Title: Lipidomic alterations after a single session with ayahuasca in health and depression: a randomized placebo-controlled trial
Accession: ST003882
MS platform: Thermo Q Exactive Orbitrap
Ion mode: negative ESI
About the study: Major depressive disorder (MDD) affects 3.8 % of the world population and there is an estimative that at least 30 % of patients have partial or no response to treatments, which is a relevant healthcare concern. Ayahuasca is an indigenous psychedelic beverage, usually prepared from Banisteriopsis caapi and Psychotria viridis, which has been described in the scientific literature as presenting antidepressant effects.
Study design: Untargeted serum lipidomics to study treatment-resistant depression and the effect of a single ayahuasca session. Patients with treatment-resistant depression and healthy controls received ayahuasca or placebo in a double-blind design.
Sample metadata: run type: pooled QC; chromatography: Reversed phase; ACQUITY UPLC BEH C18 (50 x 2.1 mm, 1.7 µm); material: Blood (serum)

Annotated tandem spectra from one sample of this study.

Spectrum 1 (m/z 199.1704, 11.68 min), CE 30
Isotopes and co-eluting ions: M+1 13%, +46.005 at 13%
m/z 59.014   100 [C2H3O2-] | 60.017   1 | 61.988   3 | 71.050   2 | 73.030   1 | 87.009   3 | 93.034   2 | 97.066   1 | 103.977   2 | 112.986   1 | 113.061   1 | 116.973   2 | 125.097   3 | 139.113   2 | 155.108   9 [C9H15O2- (loss of C3H8)] | 157.036   9 | 159.015   5 | 199.170   28 [C12H23O2- (precursor)].
Annotation: Likely formula C12H24O2 ([M-H]-, ion C12H23O2-).
Ranked candidates for C12H24O2 [M-H]-: Decyl acetate, CCCCCCCCCCOC(C)=O (0.30); Methyl undecanoate, CCCCCCCCCCC(=O)OC (0.05); Ethyl decanoate, CCCCCCCCCC(=O)OCC (0.04); Octyl isobutyrate, CCCCCCCCOC(=O)C(C)C (0.03); none of these (0.58)

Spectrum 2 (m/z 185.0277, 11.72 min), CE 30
m/z 57.034   2 [C3H5O-] | 59.014   3 [C2H3O2-] | 61.988   2 | 68.996   1 | 73.029   2 [C3H5O2-] | 79.957   6 | 83.050   2 [C5H7O-] | 85.029   1 [C4H5O2- (loss of C4H4OS)] | 87.009   21 [C3H3O3- (loss of C5H6S)] | 88.012   1 | 96.960   2 | 97.066   9 [C6H9O- (loss of C2O2S)] | 99.045   1 [C5H7O2- (loss of C3H2OS)] | 101.060   2 | 103.040   3 [C4H7O3- (loss of C4H2S)] | 109.066   1 [C7H9O- (loss of CO2S)] | 112.985   2 | 121.066   3 [C8H9O- (loss of O2S)] | 123.081   3 | 124.991   8 | 125.097   14 | 141.092   5 | 141.129   2 | 143.071   1 | 159.015   2 | 166.087   2 | 167.107   1 | 185.028   100 [C8H9O3S- (precursor)].
Annotation: Likely formula C8H10O3S ([M-H]-, ion C8H9O3S-).
Ranked candidates for C8H10O3S [M-H]-: 4-ethylphenylsulfonic acid, CCc1ccc(S(=O)(=O)O)cc1 (0.10); 2,4-Dimethylbenzenesulfonic acid, Cc1ccc(S(=O)(=O)O)c(C)c1 (0.04); none of these (0.86)

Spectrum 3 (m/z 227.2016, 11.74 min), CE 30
m/z 57.035   1 | 59.014   89 [C2H3O2-] | 60.017   2 | 61.988   7 | 73.029   2 | 82.066   1 | 83.050   1 | 85.029   1 | 86.025   1 | 87.009   4 | 94.980   1 | 97.066   2 | 99.045   1 | 125.097   2 | 137.097   1 | 139.113   1 | 143.108   1 | 145.050   7 | 145.087   1 | 167.020   4 | 167.144   1 | 169.087   1 | 171.103   1 | 183.102   2 | 183.139   2 | 183.175   1 | 211.134   1 | 227.202   100 [C14H27O2- (precursor)].
Annotation: Composition C14H27O2-; not identified further. Likely class: Fatty Acyls. May be an in-source fragment.

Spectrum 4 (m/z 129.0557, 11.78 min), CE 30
m/z 57.035   8 [C3H5O- (loss of C3H4O2)] | 58.030   2 | 59.014   33 [C2H3O2- (loss of C4H6O)] | 61.988   36 | 68.998   3 | 69.035   2 | 71.014   7 [C3H3O2- (loss of C3H6O)] | 72.993   2 | 73.029   2 | 79.957   9 | 80.965   3 | 83.050   18 [C5H7O- (loss of CH2O2)] | 85.030   100 [C4H5O2- (loss of C2H4O)] | 85.066   27 [C5H9O- (loss of CO2)] | 86.025   27 | 86.033   6 | 86.069   2 | 87.045   9 [C4H7O2- (loss of C2H2O)] | 88.040   2 | 98.956   41 | 98.964   7 | 111.045   30 [C6H7O2- (loss of H2O)] | 112.048   2 | 126.905   8 | 126.987   21 | 126.995   3 | 127.040   2 | 129.056   78 [C6H9O3- (precursor)].
Annotation: Composition C6H9O3-; not identified further.

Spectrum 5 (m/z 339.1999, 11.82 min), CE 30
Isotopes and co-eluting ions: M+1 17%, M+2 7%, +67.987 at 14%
m/z 57.034   1 [C3H5O-] | 59.014   3 [C2H3O2-] | 61.988   3 | 87.009   1 [C3H3O3-] | 92.928   1 | 94.925   1 | 97.066   1 [C6H9O-] | 113.061   1 [C6H9O2-] | 116.972   1 | 125.097   1 [C8H13O-] | 176.981   1 | 183.012   7 [C8H7O3S-] | 184.018   1 | 256.236   1 | 267.270   1 | 323.222   1 | 323.260   1 | 339.200   100 [C19H31O3S- (precursor)].
Annotation: Composition C19H31O3S-; not identified further. Likely class: Benzene and substituted derivatives.

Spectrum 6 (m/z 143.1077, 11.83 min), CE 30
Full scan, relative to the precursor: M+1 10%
m/z 59.014   100 [C2H3O2- (loss of C6H12)] | 60.017   9 | 61.018   2 | 61.988   21 | 83.050   1 | 87.009   2 | 143.108   12 [C8H15O2- (precursor)].
Annotation: Composition C8H15O2-; not identified further.

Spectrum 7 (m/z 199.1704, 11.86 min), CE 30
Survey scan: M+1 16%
m/z 59.014   100 [C2H3O2-] | 61.988   4 | 71.050   2 | 87.009   3 | 93.034   2 | 97.066   1 | 103.977   2 | 112.986   2 | 116.972   1 | 117.056   1 | 125.097   4 | 139.113   1 | 155.108   9 [C9H15O2- (loss of C3H8)] | 157.035   8 | 159.015   5 | 199.170   30 [C12H23O2- (precursor)].
Annotation: Likely formula C12H24O2 ([M-H]-, ion C12H23O2-).
Ranked candidates for C12H24O2 [M-H]-: Decyl acetate, CCCCCCCCCCOC(C)=O (0.30); Methyl undecanoate, CCCCCCCCCCC(=O)OC (0.05); Ethyl decanoate, CCCCCCCCCC(=O)OCC (0.04); Octyl isobutyrate, CCCCCCCCOC(=O)C(C)C (0.03); none of these (0.58)

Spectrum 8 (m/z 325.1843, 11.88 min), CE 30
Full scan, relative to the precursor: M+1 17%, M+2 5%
m/z 59.014   1 [C2H3O2-] | 61.988   1 | 183.012   7 [C8H7O3S-] | 184.018   1 | 241.217   1 | 325.184   100 [C18H29O3S- (precursor)].
Annotation: Likely formula C18H30O3S ([M-H]-, ion C18H29O3S-). Likely class: Benzene and substituted derivatives.
Ranked candidates for C18H30O3S [M-H]-: 4-dodecan-3-ylbenzenesulfonic acid, CCCCCCCCCC(CC)c1ccc(S(=O)(=O)O)cc1 (0.17); 4-dodecan-2-ylbenzenesulfonic acid, CCCCCCCCCCC(C)c1ccc(S(=O)(=O)O)cc1 (0.11); Dodecylbenzenesulfonic acid, CCCCCCCCCCCCc1ccc(S(=O)(=O)O)cc1 (0.11); 4-dodecan-4-ylbenzenesulfonic acid, CCCCCCCCC(CCC)c1ccc(S(=O)(=O)O)cc1 (0.04); 4-dodecan-5-ylbenzenesulfonic acid, CCCCCCCC(CCCC)c1ccc(S(=O)(=O)O)cc1 (0.03); none of these (0.54)

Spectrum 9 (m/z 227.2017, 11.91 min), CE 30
m/z 57.035   2 | 59.014   73 [C2H3O2-] | 60.017   1 | 61.988   7 | 73.029   2 | 82.066   2 | 83.050   2 | 87.009   5 | 97.066   1 | 99.009   1 | 99.045   1 | 125.061   1 | 125.097   2 | 137.097   1 | 139.113   1 | 143.107   1 | 144.046   1 | 145.050   6 | 154.088   1 | 167.020   3 | 167.144   1 | 169.087   2 | 171.103   1 | 183.102   2 | 183.138   2 | 183.175   1 | 211.134   1 | 227.201   100 [C14H27O2- (precursor)].
Annotation: Likely formula C14H28O2 ([M-H]-, ion C14H27O2-). Likely class: Fatty Acyls.
Ranked candidates for C14H28O2 [M-H]-: Dodecyl acetate, CCCCCCCCCCCCOC(C)=O (0.45); none of these (0.55)

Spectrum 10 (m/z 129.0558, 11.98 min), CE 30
m/z 57.034   7 [C3H5O- (loss of C3H4O2)] | 59.014   29 [C2H3O2- (loss of C4H6O)] | 61.988   34 | 68.998   4 [C3HO2- (loss of C3H8O)] | 71.014   4 [C3H3O2- (loss of C3H6O)] | 72.993   2 | 73.029   3 | 79.957   10 | 80.965   2 | 83.050   16 [C5H7O- (loss of CH2O2)] | 83.996   3 | 84.053   3 | 85.029   100 [C4H5O2- (loss of C2H4O)] | 85.066   32 [C5H9O- (loss of CO2)] | 86.025   23 | 86.033   4 | 87.045   7 [C4H7O2- (loss of C2H2O)] | 88.040   2 | 98.956   36 | 98.964   5 | 111.045   29 [C6H7O2- (loss of H2O)] | 112.041   3 | 112.048   2 | 126.905   4 | 126.987   16 | 126.996   5 | 127.076   2 | 129.056   76 [C6H9O3- (precursor)].
Annotation: Composition C6H9O3-; not identified further.

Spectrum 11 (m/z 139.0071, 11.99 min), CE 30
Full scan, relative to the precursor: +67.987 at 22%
m/z 59.014   100 [C2H3O2- (loss of CH4O2S)] | 76.970   2 | 79.957   1 | 94.981   14 [CH3O3S- (loss of C2H4O)] | 95.980   1 | 96.960   25 [HO4S- (loss of C3H6)] | 97.066   1 | 108.022   3 | 139.007   16 [C3H7O4S- (precursor)].
Annotation: Likely formula C3H8O4S ([M-H]-, ion C3H7O4S-).

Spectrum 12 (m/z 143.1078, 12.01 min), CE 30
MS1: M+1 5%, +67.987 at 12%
m/z 59.014   100 [C2H3O2- (loss of C6H12)] | 60.017   9 | 61.018   2 | 61.988   22 | 83.050   1 | 87.009   2 | 143.108   11 [C8H15O2- (precursor)].
Annotation: Composition C8H15O2-; not identified further.
